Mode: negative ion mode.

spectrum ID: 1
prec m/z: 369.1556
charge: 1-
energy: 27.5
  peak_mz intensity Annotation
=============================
  59.0138      1290 C2H3O2-
  71.0138      1110 C3H3O2-
  85.0296       560 C4H5O2-
  89.0246       420 C3H5O3-
 101.0246       540 C4H5O3-
 109.0297       690
 113.0245       420 C5H5O3-
 135.0452       440
 136.0527       360
 174.0685       670
 177.0556       340
 189.0922      1160
 192.0796       600
 207.1025      9999 C12H15O3-
 208.1051       590
 369.1549      4680 precursor
Interpretation: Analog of 2-[4-(3-hydroxybutyl)phenoxy]-6-(hydroxymethyl)oxane-3,4,5-triol (CC(O)CCc1ccc(OC2OC(CO)C(O)C(O)C2O)cc1); mass difference +42.0106, +C2H2O. That gives C18H26O8 ([M-H]-). The scaffold is a hypothesis.

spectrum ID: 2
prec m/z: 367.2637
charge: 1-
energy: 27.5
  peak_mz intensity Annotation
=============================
 123.0091       220
 149.0972      5331 C10H13O-
 150.1010       320
 205.1596      5400 C14H21O-
 206.1632       380
 335.2224       180
 367.2641      9999 precursor
Interpretation: Likely formula C25H36O2 ([M-H]-, ion C25H35O2-). Class: Benzene and substituted derivatives.
Chance of each structure for C25H36O2 [M-H]-: CC(C)(C)CC(C)(C)c1ccc(O)c(Cc2cc(C(C)(C)C)ccc2O)c1 (in silico) (18%) | CC(C)(C)c1cc(Cc2cccc(C(C)(C)C)c2O)c(O)c(C(C)(C)C)c1 (4%) | CC(C)(C)c1ccc(O)c(Cc2cc(C(C)(C)C)cc(C(C)(C)C)c2O)c1 (in silico) (3%) | something else (75%)

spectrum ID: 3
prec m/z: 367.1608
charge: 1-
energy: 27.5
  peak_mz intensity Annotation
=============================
  55.0182       490  C3H3O-
  59.0131      4279 C2H3O2-
  71.0138      4199 C3H3O2-
  73.0295      2949 C3H5O2-
  83.0138      1140 C4H3O2-
  85.0295      2469 C4H5O2-
  89.0244       990 C3H5O3-
  97.0296       380
  99.0087       970 C4H3O3-
 101.0244      5888 C4H5O3-
 113.0245      2070 C5H5O3-
 125.0246       340
 131.0353       330
 159.0297       400 C6H7O5-
 161.0455      1689 C6H9O5-
 235.1186      9999 C10H19O6-
 236.1212       400
 367.1618      9398 precursor
Interpretation: Likely formula C15H28O10 ([M-H]-, ion C15H27O10-).

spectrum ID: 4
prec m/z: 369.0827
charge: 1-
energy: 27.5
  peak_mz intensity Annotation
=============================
  59.0136       760 C2H3O2-
 147.0451       680 C9H7O2-
 161.0244      1120 C9H5O3-
 162.0322       920
 164.0115       850
 190.0273      1400 C10H6O4-•
 192.0064      9999
 193.0138      4150 C9H5O5-
 194.0217      2430 C9H6O5-•
 205.0139      1410
 206.0217      1360 C10H6O5-•
 207.0298      4599 C10H7O5-
 234.0168      4519 C11H6O6-•
 249.0403      3169 C12H9O6-
 309.0613      1970 C14H13O8-
 327.0717      2629 C14H15O9-
 354.0591      1440 C15H14O10-•
 369.0824      2180 precursor
Interpretation: The ion is C16H17O10-.

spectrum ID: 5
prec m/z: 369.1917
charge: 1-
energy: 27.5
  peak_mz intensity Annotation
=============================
  57.0344       970  C3H5O-
  59.0138      1150 C2H3O2-
  61.9882      1310
  80.0268       740
 124.0168      4289 C6H4O3-•
 125.0245      9999 C6H5O3-
 179.1805      4499 C13H23-
 195.1753      8691 C13H23O-
 197.1908      4660 C13H25O-
 207.1759      2790 C14H23O-
 223.1707       870 C14H23O2-
 251.1652      9931 C15H23O3-
 253.1818      2629 C15H25O3-
 271.1909      1350 C15H27O4-
 281.1765       780 C16H25O4-
 281.2116      1870 C17H29O3-
 295.2283      1880
 325.1994      1070
Interpretation: Best ion formula, uncertain: C19H29O7-.

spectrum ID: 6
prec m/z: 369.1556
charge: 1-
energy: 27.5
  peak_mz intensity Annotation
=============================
  59.0138      1360 C2H3O2-
  71.0138      1040 C3H3O2-
  73.0298       320 C3H5O2-
  85.0295       610 C4H5O2-
  89.0243       410 C3H5O3-
 101.0243       560 C4H5O3-
 109.0297       780
 113.0244       420 C5H5O3-
 135.0452       410
 136.0526       520
 174.0685       790
 177.0556       310
 189.0921      1420
 192.0795       640
 207.1027      9999 C12H15O3-
 208.1059       610
 369.1553      4450 precursor
Interpretation: Level 3: related to the [M-H]- ion of 2-[4-(3-hydroxybutyl)phenoxy]-6-(hydroxymethyl)oxane-3,4,5-triol, CC(O)CCc1ccc(OC2OC(CO)C(O)C(O)C2O)cc1, with +C2H2O (+42.0106 Da). Formula C18H26O8, [M-H]-. The formula is firmer than the structure.

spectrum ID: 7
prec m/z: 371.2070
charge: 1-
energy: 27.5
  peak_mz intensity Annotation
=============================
  59.0138       460 C2H3O2-
  78.0111       760
 125.9959       760
 139.0041       490
 247.2066      1150 C17H27O-
 265.1442       520 C15H21O4-
 307.1916       870 C18H27O4-
 309.2070      9999 C18H29O4-
 310.2101       810
 335.2221       340
 353.1953       860
Interpretation: Best ion formula, uncertain: C19H31O7-.

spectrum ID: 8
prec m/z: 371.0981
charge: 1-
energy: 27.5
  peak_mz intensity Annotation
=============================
  57.0344       380  C3H5O-
  59.0138      2890 C2H3O2-
  71.0138      2070 C3H3O2-
  72.9932       490  C2HO3-
  75.0087      2010 C2H3O3-
  85.0294      2099 C4H5O2-
  87.0087      1020 C3H3O3-
  89.0246       480 C3H5O3-
  95.0139       670 C5H3O2-
  99.0087      1450 C4H3O3-
 113.0244      2871 C5H5O3-
 121.0295      9999 C7H5O2-
 122.0329       430
 166.0268       970
 175.0249       420 C6H7O6-
 231.0510       870 C9H11O7-
 249.0614      7011 C9H13O8-
 371.0983      6420 precursor
Interpretation: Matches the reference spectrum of 6-(3-benzoyloxy-2-hydroxypropoxy)-3,4,5-trihydroxyoxane-2-carboxylic acid. Formula C16H20O10, ion [M-H]-, structure c1ccccc1C(=O)OCC(O)COC1OC(C(=O)O)C(O)C(O)C1O. Regioisomers cannot be ruled out by MS2.

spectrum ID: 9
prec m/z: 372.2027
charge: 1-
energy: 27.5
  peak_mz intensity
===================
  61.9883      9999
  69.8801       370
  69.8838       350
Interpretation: The ion is C18H30NO7-.

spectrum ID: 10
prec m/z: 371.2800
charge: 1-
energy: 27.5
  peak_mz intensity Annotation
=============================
  57.0345       600  C3H5O-
 253.2534      4379 C17H33O-
 254.2571       350
 279.2328      9999 C18H31O2-
 280.2359       740
Interpretation: Best ion formula, uncertain: C21H39O5-. Class: Fatty Acyls.

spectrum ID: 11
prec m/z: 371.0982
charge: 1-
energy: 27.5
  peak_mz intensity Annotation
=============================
  59.0138       830 C2H3O2-
  69.0345      1910  C4H5O-
  79.0189      1560  C5H3O-
  97.0294      1030 C5H5O2-
 107.0139      4040
 125.0245      1980 C6H5O3-
 135.0089      5068
 151.0036      1789
 166.0271      9999 C8H6O4-•
 167.0349      6967 C8H7O4-
 177.0189       330
 209.0459       500 C10H9O5-
 371.0985      1180 precursor
Interpretation: Likely formula C16H20O10 ([M-H]-, ion C16H19O10-). Class: Organooxygen compounds.
Chance of each structure for C16H20O10 [M-H]-: COC(=O)c1cc(OC2OC(COC(C)=O)C(O)C(O)C2O)ccc1O (in silico) (13%) | COC(=O)c1cc(O)ccc1OC1OC(COC(C)=O)C(O)C(O)C1O (in silico) (4%) | something else (83%)

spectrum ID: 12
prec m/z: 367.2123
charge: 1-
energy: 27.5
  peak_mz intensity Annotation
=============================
  61.9882       350
  79.0190       570  C5H3O-
 111.0089       390
 113.0246       380
 123.0087      1020
 139.0039       900
 140.0116       400
 141.0194      9999 C6H5O4-
 277.2168       500 C18H29O2-
 305.2119       840 C19H29O3-
 321.2066      2330 C19H29O4-
 349.2017      9960 C20H29O5-
 350.2050      1090
Interpretation: The ion is C20H31O6-.

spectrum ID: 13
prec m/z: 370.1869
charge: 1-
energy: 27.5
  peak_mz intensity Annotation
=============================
  61.9883      9999
 263.2016       630 C17H27O2-
 307.1916      2340
Interpretation: The ion is C18H28NO7-.

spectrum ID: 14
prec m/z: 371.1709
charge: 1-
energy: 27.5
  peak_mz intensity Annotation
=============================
  59.0138      4709 C2H3O2-
  71.0138      2370 C3H3O2-
  73.0294       430 C3H5O2-
  85.0294       820 C4H5O2-
  89.0244      1550 C3H5O3-
 101.0244      1650 C4H5O3-
 108.0216       630
 113.0245       740 C5H5O3-
 119.0350       630 C4H7O4-
 137.0244       740
 148.0898       440
 176.0842      2099
 191.1077      3659
 193.0867       440
 193.1231       410
 209.1182      9999 C12H17O3-
 210.1216       550
 371.1707      7031 precursor
Interpretation: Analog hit: 2-[4-(3-hydroxybutyl)phenoxy]-6-(hydroxymethyl)oxane-3,4,5-triol | CC(O)CCc1ccc(OC2OC(CO)C(O)C(O)C2O)cc1 | [M-H]- | delta +44.0262 | +C2H4O. That gives C18H28O8 ([M-H]-). Treat the relationship as a lead only.

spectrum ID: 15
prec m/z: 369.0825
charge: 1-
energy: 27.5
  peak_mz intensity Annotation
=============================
 161.0246      1160 C9H5O3-
 162.0321       790
 164.0116       970
 190.0274      1400 C10H6O4-•
 192.0065      9999
 193.0140      4279 C9H5O5-
 194.0219      3310 C9H6O5-•
 205.0140      1319
 206.0219      1319 C10H6O5-•
 207.0298      5219 C10H7O5-
 221.0090       630
 222.0170       790
 234.0170      4709 C11H6O6-•
 249.0402      3200 C12H9O6-
 309.0617      1789 C14H13O8-
 327.0719      2910 C14H15O9-
 354.0596      1880 C15H14O10-•
 369.0820      2600 precursor
Interpretation: The ion is C16H17O10-.

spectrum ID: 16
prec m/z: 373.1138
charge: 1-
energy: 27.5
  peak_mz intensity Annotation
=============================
  59.0138      9999 C2H3O2-
  71.0138       570 C3H3O2-
  89.0246       500 C3H5O3-
  95.0138       440 C5H3O2-
 113.0243       500 C5H5O3-
 123.0088       680
 124.0165       660
 125.0245       660 C6H5O3-
 139.0038       350
 151.0036       710
 151.0401      6879 C8H7O3-
 152.0483       940
 169.0141       730 C7H5O5-
 193.0504       330
 194.9937       470
 196.0375       800
 211.0615      1379 C10H11O5-
 373.1136      4189 precursor
Interpretation: Likely formula C14H18O8 ([M+CH3COO]-, ion C16H21O10-).
Chance of each structure for C14H18O8 [M+CH3COO]-: COC(=O)c1ccccc1OC1OC(CO)C(O)C(O)C1O (53%) | something else (47%)

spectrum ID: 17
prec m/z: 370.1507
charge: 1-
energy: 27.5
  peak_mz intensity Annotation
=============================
  59.0137      2829 C2H3O2-
  71.0138      1450 C3H3O2-
  83.0138       940 C4H3O2-
  85.0295       670 C4H5O2-
  89.0247       750 C3H5O3-
 101.0245      1030 C4H5O3-
 113.0245       410 C5H5O3-
 123.0450       450 C7H7O2-
 149.0974       510 C10H13O-
 165.0920      5039 C10H13O2-
 207.1029       700 C12H15O3-
 208.1061       530
 209.0453       460 C10H9O5-
 209.1181       430 C12H17O3-
 251.0560      3210 C12H11O6-
 281.0665       750 C13H13O7-
 327.1447      9999 C16H23O7-
 328.1479       990
Interpretation: The ion is C17H24NO8-.

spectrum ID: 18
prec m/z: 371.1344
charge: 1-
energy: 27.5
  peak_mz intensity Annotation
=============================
  59.0138      1470 C2H3O2-
  71.0136       320
  81.0346      1160  C5H5O-
 125.0240       310
 137.0608      5600 C8H9O2-
 147.0815      9398 C10H11O-
 148.0845       500
 149.0607      1700 C9H9O2-
 165.0921       320
 167.0346       310
 189.0922       460 C12H13O2-
 191.0713      8241 C11H11O3-
 192.0748       530
 209.0818      9999 C11H13O4-
 210.0854       630
 233.0817       670 C13H13O4-
 251.0920       330
 371.1345      3059 precursor
Interpretation: Likely formula C17H24O9 ([M-H]-, ion C17H23O9-).

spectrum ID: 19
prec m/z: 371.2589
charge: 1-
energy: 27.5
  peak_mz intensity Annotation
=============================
  55.0187       370  C3H3O-
  57.0344       250  C3H5O-
  59.0137        80 C2H3O2-
  95.0502       300  C6H7O-
 113.0972       680 C7H13O-
 136.0530       410 C8H8O2-•
 137.0609       350 C8H9O2-
 139.1129        70 C9H15O-
 149.0607       800 C9H9O2-
 163.0764        90 C10H11O2-
 217.1591        90 C15H21O-
 245.1546       280 C16H21O2-
 257.1549       300 C17H21O2-
 273.1859      1520 C18H25O2-
 273.2154        80
 274.1894       150
 311.1693        90
 371.2587      9999 precursor
Interpretation: Likely formula C24H36O3 ([M-H]-, ion C24H35O3-).
Chance of each structure for C24H36O3 [M-H]-: CCCCCC(=O)C=CC=CCCCCCCCc1cc(O)c(C)c(O)c1 (in silico) (12%) | something else (88%)

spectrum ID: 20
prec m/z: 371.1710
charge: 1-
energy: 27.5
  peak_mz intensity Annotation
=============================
  59.0138      2120 C2H3O2-
  71.0139       800 C3H3O2-
  73.0295      1280 C3H5O2-
  87.0088       380
 101.0245       310
 115.0037       710 C4H3O4-
 125.0972       320
 167.1077      9999 C10H15O2-
 168.1114       530
 175.0248      1140 C6H7O6-
 191.1075       640 C12H15O2-
Interpretation: Likely formula C18H28O8 ([M-H]-, ion C18H27O8-).

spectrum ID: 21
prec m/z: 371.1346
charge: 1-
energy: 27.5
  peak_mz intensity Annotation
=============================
  59.0137       330
 108.0218       540
 123.0816      1710 C8H11O-
 125.0245       380
 147.0816       640 C10H11O-
 149.0608       410 C9H9O2-
 151.0402       650 C8H7O3-
 165.0920      1040 C10H13O2-
 167.0349       660 C8H7O4-
 191.0713      1880 C11H11O3-
 209.0819      9999 C11H13O4-
 209.1176      4189 C12H17O3-
 210.0854       620
 289.0718       350
 371.1345      1780 precursor
Interpretation: Likely formula C17H24O9 ([M-H]-, ion C17H23O9-). Class: Organooxygen compounds.
Chance of each structure for C17H24O9 [M-H]-: 1-[(pentanoyl)-phloroglucinyl]-glucopyranoside, CCCCC(=O)c1c(O)cc(O)cc1OC1OC(CO)C(O)C(O)C1O (6%) | 1-[(3-methylbutanoyl)phloroglucinyl]-glucopyranoside, CC(C)CC(=O)c1c(O)cc(O)cc1OC1OC(CO)C(O)C(O)C1O (4%) | something else (90%)

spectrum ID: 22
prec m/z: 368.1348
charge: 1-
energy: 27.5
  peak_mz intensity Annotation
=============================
  59.0138      9999 C2H3O2-
  61.9882      1319
  71.0138      4819 C3H3O2-
  73.0293       860 C3H5O2-
  85.0293      2090 C4H5O2-
  89.0244      4641 C3H5O3-
  99.0086       900 C4H3O3-
 101.0241      2340 C4H5O3-
 113.0242      2020 C5H5O3-
 119.0350      1629 C4H7O4-
 137.0971      1460 C9H13O-
 138.1220       780
 163.0758      1230 C10H11O2-
 179.0714       790 C10H11O3-
 207.0658      4489 C11H11O4-
 207.1021      2080 C12H15O3-
 225.0765      2010 C11H13O5-
 297.1323       950
Interpretation: Best ion formula, uncertain: C17H22NO8-.

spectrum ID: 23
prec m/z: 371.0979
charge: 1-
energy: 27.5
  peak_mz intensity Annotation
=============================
  59.0138       320
  91.0189      3081
 135.0088      3369
 167.0349      9999 C8H7O4-
 168.0383       350
Interpretation: Likely formula C16H20O10 ([M-H]-, ion C16H19O10-).

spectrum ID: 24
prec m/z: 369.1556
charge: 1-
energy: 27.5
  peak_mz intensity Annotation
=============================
  59.0138      6738 C2H3O2-
  71.0138      2680 C3H3O2-
  73.0295       730 C3H5O2-
  85.0294      1040 C4H5O2-
  89.0245      1360 C3H5O3-
 101.0244      1970 C4H5O3-
 113.0243      1040 C5H5O3-
 119.0349       670 C4H7O4-
 149.0972      1660 C10H13O-
 165.0920      9999 C10H13O2-
 189.0919      1230 C12H13O2-
 191.1079       620 C12H15O2-
 207.1028       960 C12H15O3-
 309.1343      7157 C16H21O6-
 310.1371       690
 327.1448      9511 C16H23O7-
 328.1476       890
 369.1560       940 precursor
Interpretation: The ion is C18H25O8-.

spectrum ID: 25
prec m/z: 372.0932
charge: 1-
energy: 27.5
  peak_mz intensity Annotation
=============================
  59.0138      2639 C2H3O2-
  61.9883      1050
  71.0138      2040 C3H3O2-
  72.9930       530  C2HO3-
  75.0087      1470 C2H3O3-
  85.0295      1830 C4H5O2-
  89.0245       750 C3H5O3-
  99.0091       940 C4H3O3-
 113.0244      2120 C5H5O3-
 122.0248      6572 C6H4NO2-
 153.0193       560
 193.0141      2300
 194.0175       850
 249.0614      9999 C9H13O8-
 250.0650       640
 313.0563      1410
 314.0594      1660
 372.0931      3730 precursor
Interpretation: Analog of 6-(3-benzoyloxy-2-hydroxypropoxy)-3,4,5-trihydroxyoxane-2-carboxylic acid (O=C(OCC(O)COC1OC(C(=O)O)C(O)C(O)C1O)c1ccccc1); mass difference +0.9952, +N -CH. So [M-H]- of C15H19NO10. The scaffold is a hypothesis.

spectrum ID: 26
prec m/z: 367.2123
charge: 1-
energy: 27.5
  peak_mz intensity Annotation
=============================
 124.9882       310
 139.0038       750
 245.1914       380
 277.2164       340
 307.1913      3940 C18H27O4-
 308.1943       430
 321.2071      2159 C19H29O4-
 349.2017      9999 C20H29O5-
 350.2049      1040
Interpretation: The ion is C20H31O6-.

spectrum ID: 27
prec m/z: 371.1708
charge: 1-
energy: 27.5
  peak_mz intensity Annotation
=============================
  59.0138      9999 C2H3O2-
  71.0138      4929 C3H3O2-
  85.0295       820 C4H5O2-
  89.0244      7079 C3H5O3-
  95.0140       350 C5H3O2-
 101.0244      2790 C4H5O3-
 113.0245      1949 C5H5O3-
 119.0350      3039 C4H7O4-
 143.0352       330 C6H7O4-
 176.0842       390
 179.0562       550 C6H11O6-
 191.1077       830 C12H15O2-
 371.1668       470
Interpretation: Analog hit: Benzenepentanoic acid, beta-(hexopyranosyloxy)- | O=C(O)CC(CCc1ccccc1)OC1OC(CO)C(O)C(O)C1O | [M-H]- | delta +16.0313 | +CH4. Formula C18H28O8, [M-H]-.

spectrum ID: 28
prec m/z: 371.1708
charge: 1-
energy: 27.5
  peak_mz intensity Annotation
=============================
  57.0345       260  C3H5O-
  59.0138      2949 C2H3O2-
  71.0138      2099 C3H3O2-
  73.0294       840 C3H5O2-
  83.0138       540 C4H3O2-
  85.0295      1060 C4H5O2-
  89.0245       530 C3H5O3-
 101.0244      1720 C4H5O3-
 111.0087       370 C5H3O3-
 113.0245       690 C5H5O3-
 122.0373       320
 136.0531       670
 161.0455       340 C6H9O5-
 191.1084       260
 194.0951       280
 209.1183      7890 C12H17O3-
 210.1217       390
 371.1704      9999 precursor
Interpretation: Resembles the [M-H]- spectrum of 2-[4-(3-hydroxybutyl)phenoxy]-6-(hydroxymethyl)oxane-3,4,5-triol (CC(O)CCc1ccc(OC2OC(CO)C(O)C(O)C2O)cc1, m/z 327.1449); the precursor differs by +C2H4O. That gives C18H28O8 ([M-H]-).

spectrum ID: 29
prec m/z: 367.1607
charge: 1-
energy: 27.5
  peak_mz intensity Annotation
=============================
  55.0188       530
  57.0345       440  C3H5O-
  59.0137      4431 C2H3O2-
  71.0138      5029 C3H3O2-
  73.0294      3210 C3H5O2-
  83.0138      1130 C4H3O2-
  85.0294      2849 C4H5O2-
  89.0244      1250 C3H5O3-
  95.0139       310 C5H3O2-
  99.0088       760 C4H3O3-
 101.0244      5927 C4H5O3-
 113.0244      2120 C5H5O3-
 159.0295       390 C6H7O5-
 161.0453      1880 C6H9O5-
 235.1185      9999 C10H19O6-
 236.1214       500
 367.1605      9857 precursor
Interpretation: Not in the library, but it fragments like 1-Octen-3-yl primeveroside (C=CC(CCCCC)OC1OC(COC2OCC(O)C(O)C2O)C(O)C(O)C1O) offset by -54.0470 = -C4H6. Formula C15H28O10, [M-H]-.

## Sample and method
Species named by the depositors: Ardisia japonica
MS platform: Q Exactive
Dataset: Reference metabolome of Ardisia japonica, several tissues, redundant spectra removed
